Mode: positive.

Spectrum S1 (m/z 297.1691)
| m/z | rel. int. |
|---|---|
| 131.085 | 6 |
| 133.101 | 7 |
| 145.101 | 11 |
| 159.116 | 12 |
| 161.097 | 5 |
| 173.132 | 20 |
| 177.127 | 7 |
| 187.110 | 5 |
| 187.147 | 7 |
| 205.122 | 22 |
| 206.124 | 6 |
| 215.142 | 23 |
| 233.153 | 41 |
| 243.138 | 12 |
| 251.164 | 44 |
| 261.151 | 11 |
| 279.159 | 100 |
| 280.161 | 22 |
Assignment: C16H25O5+; most likely C16H24O5 as [M+H]+. No structure assigned. (p = 0.98). tR 3.4 min.
Annotated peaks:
  279.159 C16H23O4+
  251.164 C15H23O3+
  243.138 C16H19O2+
  233.153 C15H21O2+
  215.142 C15H19O+
  205.122 C13H17O2+
  187.147 C14H19+
  187.110 C13H15O+
  177.127 C12H17O+
  173.132 C13H17+
  161.097 C11H13O+
  159.116 C12H15+
  145.101 C11H13+
  133.101 C10H13+
  131.085 C10H11+

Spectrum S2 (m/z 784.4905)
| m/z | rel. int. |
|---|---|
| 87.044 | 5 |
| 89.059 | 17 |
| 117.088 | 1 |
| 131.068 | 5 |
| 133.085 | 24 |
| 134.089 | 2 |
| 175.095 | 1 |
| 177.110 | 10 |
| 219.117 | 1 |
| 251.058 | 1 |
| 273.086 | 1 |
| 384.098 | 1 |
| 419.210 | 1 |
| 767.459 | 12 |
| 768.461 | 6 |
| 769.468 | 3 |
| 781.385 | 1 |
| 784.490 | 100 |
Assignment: The ion is C34H74NO18+. (p = 0.93). tR 3.2 min.
Annotated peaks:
  784.490 precursor
  768.461 C33H70NO18+
  767.459 C34H71O18+
  419.210 C16H35O12+
  384.098 C9H22NO15+
  175.095 C8H15O4+
  133.085 C6H13O3+
  89.059 C4H9O2+
  87.044 C4H7O2+

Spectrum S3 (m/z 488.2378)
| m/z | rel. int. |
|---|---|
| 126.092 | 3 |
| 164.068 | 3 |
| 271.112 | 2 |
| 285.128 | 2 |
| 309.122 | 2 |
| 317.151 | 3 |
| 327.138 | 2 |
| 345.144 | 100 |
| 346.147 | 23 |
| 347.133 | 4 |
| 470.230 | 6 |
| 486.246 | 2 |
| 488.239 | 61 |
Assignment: The ion is C25H34N3O7+. (p = 0.96). tR 3.6 min.
Annotated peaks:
  488.239 precursor
  470.230 C25H32N3O6+
  345.144 C18H21N2O5+

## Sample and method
Organism or sample type: Homo sapiens
Acquired on: maXis
Study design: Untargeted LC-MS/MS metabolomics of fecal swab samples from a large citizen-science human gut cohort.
Clinical group: healthy
Extract: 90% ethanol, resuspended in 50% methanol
Material: feces
Project: AmericanGut3K dataset
